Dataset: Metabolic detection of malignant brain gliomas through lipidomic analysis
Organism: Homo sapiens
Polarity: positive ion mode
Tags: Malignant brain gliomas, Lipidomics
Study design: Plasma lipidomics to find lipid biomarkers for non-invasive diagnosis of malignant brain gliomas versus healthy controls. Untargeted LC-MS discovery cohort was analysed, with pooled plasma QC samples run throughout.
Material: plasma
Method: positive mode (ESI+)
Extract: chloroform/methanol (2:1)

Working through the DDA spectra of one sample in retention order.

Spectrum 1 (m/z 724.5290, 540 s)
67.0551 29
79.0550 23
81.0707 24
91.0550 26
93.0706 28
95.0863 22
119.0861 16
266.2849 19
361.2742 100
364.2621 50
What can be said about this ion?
[M+H]+ of PE O-36:5, C41H74NO7P.
Assigned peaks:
- 364.2621 = C18H39NO4P+
- 361.2742 = C23H37O3+
- 266.2849 = C18H36N+
- 119.0861 = C9H11+
- 95.0863 = C7H11+
- 93.0706 = C7H9+
- 91.0550 = C7H7+
- 81.0707 = C6H9+
- 79.0550 = C6H7+
- 67.0551 = C5H7+

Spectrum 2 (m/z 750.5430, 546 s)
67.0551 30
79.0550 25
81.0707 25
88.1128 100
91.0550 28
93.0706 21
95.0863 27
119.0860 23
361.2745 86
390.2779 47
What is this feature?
Composition C43H77NO7P+; not identified further. Class: Glycerophospholipids.
Assigned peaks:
- 390.2779 = C20H41NO4P+
- 361.2745 = C23H37O3+
- 119.0860 = C9H11+
- 95.0863 = C7H11+
- 93.0706 = C7H9+
- 91.0550 = C7H7+
- 88.1128 = C5H14N+
- 81.0707 = C6H9+
- 79.0550 = C6H7+
- 67.0551 = C5H7+

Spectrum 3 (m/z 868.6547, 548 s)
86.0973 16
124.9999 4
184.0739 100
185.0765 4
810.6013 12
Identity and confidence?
No confident match or formula.

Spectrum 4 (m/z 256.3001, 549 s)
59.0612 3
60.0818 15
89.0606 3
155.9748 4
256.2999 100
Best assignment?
Composition C17H38N+; not identified further.
Assigned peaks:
- 256.2999 = precursor
- 60.0818 = C3H10N+

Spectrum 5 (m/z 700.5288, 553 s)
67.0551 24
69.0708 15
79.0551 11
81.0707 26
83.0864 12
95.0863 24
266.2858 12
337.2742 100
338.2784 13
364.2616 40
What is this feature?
Likely formula C39H74NO7P ([M+H]+, ion C39H75NO7P+).
Assigned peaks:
- 364.2616 = C18H39NO4P+
- 337.2742 = C21H37O3+
- 266.2858 = C18H36N+
- 95.0863 = C7H11+
- 83.0864 = C6H11+
- 81.0707 = C6H9+
- 79.0551 = C6H7+
- 69.0708 = C5H9+
- 67.0551 = C5H7+

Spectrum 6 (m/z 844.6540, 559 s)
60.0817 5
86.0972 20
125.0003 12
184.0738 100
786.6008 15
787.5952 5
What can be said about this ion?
Unknown.

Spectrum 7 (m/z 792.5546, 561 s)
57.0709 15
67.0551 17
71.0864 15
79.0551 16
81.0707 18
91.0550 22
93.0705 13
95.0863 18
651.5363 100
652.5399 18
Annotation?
Fragments are those of a phosphatidylethanolamine. Mass fits PE 40:6, C45H78NO8P, as [M+H]+.
Assigned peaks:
- 95.0863 = C7H11+
- 93.0705 = C7H9+
- 91.0550 = C7H7+
- 81.0707 = C6H9+
- 79.0551 = C6H7+
- 71.0864 = C5H11+
- 67.0551 = C5H7+
- 57.0709 = C4H9+

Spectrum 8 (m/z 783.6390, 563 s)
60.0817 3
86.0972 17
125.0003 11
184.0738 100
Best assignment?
Likely formula C45H87N2O6P ([M+H]+, ion C45H88N2O6P+).
Assigned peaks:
- 184.0738 = C5H15NO4P+
- 125.0003 = C2H6O4P+
- 86.0972 = C5H12N+

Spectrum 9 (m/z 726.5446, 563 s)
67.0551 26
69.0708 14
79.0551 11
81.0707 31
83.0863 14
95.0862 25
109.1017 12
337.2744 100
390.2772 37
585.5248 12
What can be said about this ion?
[M+H]+ of PE O-36:4, C41H76NO7P.
Assigned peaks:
- 585.5248 = C39H69O3+
- 390.2772 = C20H41NO4P+
- 337.2744 = C21H37O3+
- 109.1017 = C8H13+
- 95.0862 = C7H11+
- 83.0863 = C6H11+
- 81.0707 = C6H9+
- 79.0551 = C6H7+
- 69.0708 = C5H9+
- 67.0551 = C5H7+

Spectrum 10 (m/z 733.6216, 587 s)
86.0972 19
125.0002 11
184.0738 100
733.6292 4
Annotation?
Fragments are those of a sphingomyelin. Mass fits SM 36:0;O2, C41H85N2O6P, as [M+H]+. Only the total of carbons and double bonds is known.
Assigned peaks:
- 733.6292 = precursor
- 184.0738 = C5H15NO4P+
- 125.0002 = C2H6O4P+
- 86.0972 = C5H12N+

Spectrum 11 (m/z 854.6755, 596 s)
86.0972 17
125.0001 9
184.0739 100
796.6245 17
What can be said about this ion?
No confident match or formula.

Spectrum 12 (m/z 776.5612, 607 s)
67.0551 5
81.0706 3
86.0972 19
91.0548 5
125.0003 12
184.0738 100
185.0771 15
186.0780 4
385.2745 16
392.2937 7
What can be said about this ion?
Composition C45H79NO7P+; not identified further.
Assigned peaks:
- 392.2937 = C20H43NO4P+
- 184.0738 = C5H15NO4P+
- 125.0003 = C2H6O4P+
- 91.0548 = C7H7+
- 86.0972 = C5H12N+
- 67.0551 = C5H7+

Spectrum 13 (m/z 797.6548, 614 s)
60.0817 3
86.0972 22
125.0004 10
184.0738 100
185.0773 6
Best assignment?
[M+H]+ of SM 41:3;O2, C46H89N2O6P.
Assigned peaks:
- 184.0738 = C5H15NO4P+
- 125.0004 = C2H6O4P+
- 86.0972 = C5H12N+

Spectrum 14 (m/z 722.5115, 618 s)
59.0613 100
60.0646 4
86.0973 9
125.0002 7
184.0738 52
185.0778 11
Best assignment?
The ion is best explained as C41H73NO7P+.
Assigned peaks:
- 184.0738 = C5H15NO4P+
- 125.0002 = C2H6O4P+
- 86.0973 = C5H12N+

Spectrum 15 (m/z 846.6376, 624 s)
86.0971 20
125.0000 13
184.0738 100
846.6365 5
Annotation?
Lipid: PC O-42:7 (C50H88NO7P, [M+H]+).
Assigned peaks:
- 846.6365 = precursor
- 184.0738 = C5H15NO4P+
- 125.0000 = C2H6O4P+
- 86.0971 = C5H12N+

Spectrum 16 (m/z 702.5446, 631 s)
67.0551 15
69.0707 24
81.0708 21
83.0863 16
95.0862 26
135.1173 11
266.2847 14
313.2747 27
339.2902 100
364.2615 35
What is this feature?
[M+H]+ of PE O-34:2, C39H76NO7P.
Assigned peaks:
- 364.2615 = C18H39NO4P+
- 339.2902 = C21H39O3+
- 313.2747 = C19H37O3+
- 266.2847 = C18H36N+
- 135.1173 = C10H15+
- 95.0862 = C7H11+
- 83.0863 = C6H11+
- 81.0708 = C6H9+
- 69.0707 = C5H9+
- 67.0551 = C5H7+

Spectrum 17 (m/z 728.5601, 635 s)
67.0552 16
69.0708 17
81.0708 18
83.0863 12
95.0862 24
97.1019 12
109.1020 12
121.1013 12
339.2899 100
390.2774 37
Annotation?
Likely formula C41H78NO7P ([M+H]+, ion C41H79NO7P+).
Assigned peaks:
- 390.2774 = C20H41NO4P+
- 339.2899 = C21H39O3+
- 121.1013 = C9H13+
- 109.1020 = C8H13+
- 97.1019 = C7H13+
- 95.0862 = C7H11+
- 83.0863 = C6H11+
- 81.0708 = C6H9+
- 69.0708 = C5H9+
- 67.0552 = C5H7+

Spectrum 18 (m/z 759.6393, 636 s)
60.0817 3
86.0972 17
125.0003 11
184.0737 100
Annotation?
[M+H]+ of SM 38:1;O2, C43H87N2O6P (rule-based lipid annotation). Only the total of carbons and double bonds is known.
Assigned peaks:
- 184.0737 = C5H15NO4P+
- 125.0003 = C2H6O4P+
- 86.0972 = C5H12N+

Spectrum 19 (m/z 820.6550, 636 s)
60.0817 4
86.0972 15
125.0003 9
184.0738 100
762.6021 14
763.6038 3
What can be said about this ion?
Unassigned.

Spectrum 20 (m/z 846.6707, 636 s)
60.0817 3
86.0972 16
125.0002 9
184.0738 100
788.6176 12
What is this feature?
No annotation.

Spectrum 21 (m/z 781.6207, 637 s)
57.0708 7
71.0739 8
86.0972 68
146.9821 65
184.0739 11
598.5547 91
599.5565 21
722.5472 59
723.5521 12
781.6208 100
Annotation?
Likely formula C43H87N2O6P ([M+Na]+, ion C43H87N2NaO6P+).
Assigned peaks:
- 781.6208 = precursor
- 722.5472 = C40H78NNaO6P+ loss of C3H9N
- 598.5547 = C38H73NNaO2+
- 146.9821 = C2H5NaO4P+
- 86.0972 = C5H12N+
- 57.0708 = C4H9+

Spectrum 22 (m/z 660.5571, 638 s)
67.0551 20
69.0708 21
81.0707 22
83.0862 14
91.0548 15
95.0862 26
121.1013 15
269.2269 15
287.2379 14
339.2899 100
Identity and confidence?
[M+NH4]+ of DG 18:1_20:4, C41H70O5 (rule-based lipid annotation). Chain lengths come from the fragments; sn-positions and double-bond positions are open.
Assigned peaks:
- 339.2899 = C21H39O3+
- 287.2379 = C20H31O+
- 269.2269 = C20H29+
- 121.1013 = C9H13+
- 95.0862 = C7H11+
- 91.0548 = C7H7+
- 83.0862 = C6H11+
- 81.0707 = C6H9+
- 69.0708 = C5H9+
- 67.0551 = C5H7+

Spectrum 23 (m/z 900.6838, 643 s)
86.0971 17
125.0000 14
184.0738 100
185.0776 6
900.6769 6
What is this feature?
Composition C54H95NO7P+; not identified further. Class: Glycerophospholipids.
Assigned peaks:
- 184.0738 = C5H15NO4P+
- 125.0000 = C2H6O4P+
- 86.0971 = C5H12N+

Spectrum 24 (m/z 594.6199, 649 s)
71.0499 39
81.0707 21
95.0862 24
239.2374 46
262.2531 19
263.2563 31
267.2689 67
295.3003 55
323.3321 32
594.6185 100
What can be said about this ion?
Ion C39H80NO2+; neutral C39H79NO2, RDBE 1; structure open.
Assigned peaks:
- 594.6185 = precursor
- 323.3321 = C22H43O+
- 295.3003 = C20H39O+
- 267.2689 = C18H35O+
- 239.2374 = C16H31O+
- 95.0862 = C7H11+
- 81.0707 = C6H9+
- 71.0499 = C4H7O+

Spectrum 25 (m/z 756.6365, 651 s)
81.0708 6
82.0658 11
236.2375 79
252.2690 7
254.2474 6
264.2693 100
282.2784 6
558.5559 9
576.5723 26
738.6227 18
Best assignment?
Lipid: HexCer 38:1;O2 (C44H85NO8, [M+H]+).
Assigned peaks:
- 576.5723 = C38H74NO2+
- 264.2693 = C18H34N+
- 252.2690 = C17H34N+
- 236.2375 = C16H30N+
- 82.0658 = C5H8N+
- 81.0708 = C6H9+

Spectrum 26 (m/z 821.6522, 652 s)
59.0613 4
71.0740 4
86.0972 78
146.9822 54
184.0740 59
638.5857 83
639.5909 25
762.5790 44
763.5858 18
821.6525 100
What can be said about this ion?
Likely formula C46H91N2O6P ([M+Na]+, ion C46H91N2NaO6P+).
Assigned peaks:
- 821.6525 = precursor
- 762.5790 = C43H82NNaO6P+ loss of C3H9N
- 638.5857 = C41H77NNaO2+
- 146.9822 = C2H5NaO4P+
- 86.0972 = C5H12N+
- 59.0613 = C2H7N2+

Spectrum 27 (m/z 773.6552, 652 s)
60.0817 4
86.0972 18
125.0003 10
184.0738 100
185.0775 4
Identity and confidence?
Fragments are those of a sphingomyelin. Mass fits SM 39:1;O2, C44H89N2O6P, as [M+H]+.
Assigned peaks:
- 184.0738 = C5H15NO4P+
- 125.0003 = C2H6O4P+
- 86.0972 = C5H12N+

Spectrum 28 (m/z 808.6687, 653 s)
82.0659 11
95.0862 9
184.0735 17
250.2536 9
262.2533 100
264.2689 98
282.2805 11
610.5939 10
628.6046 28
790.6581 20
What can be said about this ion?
HexCer 42:3;O2, C48H89NO8, [M+H]+; hexosylceramide by its class-specific fragments.
Assigned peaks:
- 790.6581 = C48H88NO7+ loss of H2O
- 628.6046 = C42H78NO2+
- 610.5939 = C42H76NO+
- 282.2805 = C18H36NO+
- 264.2689 = C18H34N+
- 262.2533 = C18H32N+
- 250.2536 = C17H32N+
- 95.0862 = C7H11+
- 82.0659 = C5H8N+

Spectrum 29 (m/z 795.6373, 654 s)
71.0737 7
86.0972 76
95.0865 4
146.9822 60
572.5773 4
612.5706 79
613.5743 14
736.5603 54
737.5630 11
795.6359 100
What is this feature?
Likely formula C44H89N2O6P ([M+Na]+, ion C44H89N2NaO6P+).
Assigned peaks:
- 795.6359 = precursor
- 612.5706 = C39H75NNaO2+
- 146.9822 = C2H5NaO4P+
- 95.0865 = C7H11+
- 86.0972 = C5H12N+

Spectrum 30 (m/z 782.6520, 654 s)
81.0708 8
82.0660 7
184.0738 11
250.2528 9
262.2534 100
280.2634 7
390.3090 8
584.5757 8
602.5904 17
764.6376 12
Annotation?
Likely formula C46H87NO8 ([M+H]+, ion C46H88NO8+).
Assigned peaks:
- 602.5904 = C40H76NO2+
- 262.2534 = C18H32N+
- 184.0738 = C9H12O4+•
- 82.0660 = C5H8N+
- 81.0708 = C6H9+

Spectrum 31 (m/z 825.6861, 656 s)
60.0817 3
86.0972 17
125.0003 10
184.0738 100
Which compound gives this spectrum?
Composition C48H94N2O6P+; not identified further.
Assigned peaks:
- 184.0738 = C5H15NO4P+
- 125.0003 = C2H6O4P+
- 86.0972 = C5H12N+

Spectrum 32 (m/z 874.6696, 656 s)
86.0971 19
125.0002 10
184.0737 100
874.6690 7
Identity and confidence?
ether phosphatidylcholine; PC O-44:7; C52H92NO7P; [M+H]+.
Assigned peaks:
- 874.6690 = precursor
- 184.0737 = C5H15NO4P+
- 125.0002 = C2H6O4P+
- 86.0971 = C5H12N+

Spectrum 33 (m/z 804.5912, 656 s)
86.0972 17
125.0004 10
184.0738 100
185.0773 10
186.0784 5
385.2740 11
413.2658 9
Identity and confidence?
Composition C47H83NO7P+; not identified further.
Assigned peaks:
- 184.0738 = C5H15NO4P+
- 125.0004 = C2H6O4P+
- 86.0972 = C5H12N+

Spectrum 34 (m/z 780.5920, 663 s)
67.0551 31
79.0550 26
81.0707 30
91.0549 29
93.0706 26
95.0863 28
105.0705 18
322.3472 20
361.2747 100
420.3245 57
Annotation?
Likely formula C45H82NO7P ([M+H]+, ion C45H83NO7P+). Class: Glycerophospholipids.
Assigned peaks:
- 420.3245 = C22H47NO4P+
- 361.2747 = C23H37O3+
- 322.3472 = C22H44N+
- 105.0705 = C8H9+
- 95.0863 = C7H11+
- 93.0706 = C7H9+
- 91.0549 = C7H7+
- 81.0707 = C6H9+
- 79.0550 = C6H7+
- 67.0551 = C5H7+

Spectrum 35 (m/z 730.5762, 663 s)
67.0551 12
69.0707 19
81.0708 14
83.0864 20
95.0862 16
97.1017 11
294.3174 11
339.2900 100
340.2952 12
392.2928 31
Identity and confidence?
[M+H]+ of PE O-36:2, C41H80NO7P.
Assigned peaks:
- 392.2928 = C20H43NO4P+
- 339.2900 = C21H39O3+
- 294.3174 = C20H40N+
- 97.1017 = C7H13+
- 95.0862 = C7H11+
- 83.0864 = C6H11+
- 81.0708 = C6H9+
- 69.0707 = C5H9+
- 67.0551 = C5H7+

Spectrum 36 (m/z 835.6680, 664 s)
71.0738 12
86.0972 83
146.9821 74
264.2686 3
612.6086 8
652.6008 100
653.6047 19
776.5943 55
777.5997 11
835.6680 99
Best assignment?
[M+Na]+ of SM 42:2;O2, C47H93N2O6P.
Assigned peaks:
- 835.6680 = precursor
- 776.5943 = C44H84NNaO6P+ loss of C3H9N
- 146.9821 = C2H5NaO4P+
- 86.0972 = C5H12N+

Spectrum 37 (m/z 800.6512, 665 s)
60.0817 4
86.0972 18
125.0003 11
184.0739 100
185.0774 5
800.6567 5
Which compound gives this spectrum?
Level 3: PC O-38:2 | C46H90NO7P | [M+H]+.
Assigned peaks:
- 800.6567 = precursor
- 184.0739 = C5H15NO4P+
- 125.0003 = C2H6O4P+
- 86.0972 = C5H12N+

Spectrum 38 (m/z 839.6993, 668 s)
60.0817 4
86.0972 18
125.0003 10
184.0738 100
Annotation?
Level 3: SM 44:3;O2 | C49H95N2O6P | [M+H]+.
Assigned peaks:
- 184.0738 = C5H15NO4P+
- 125.0003 = C2H6O4P+
- 86.0972 = C5H12N+
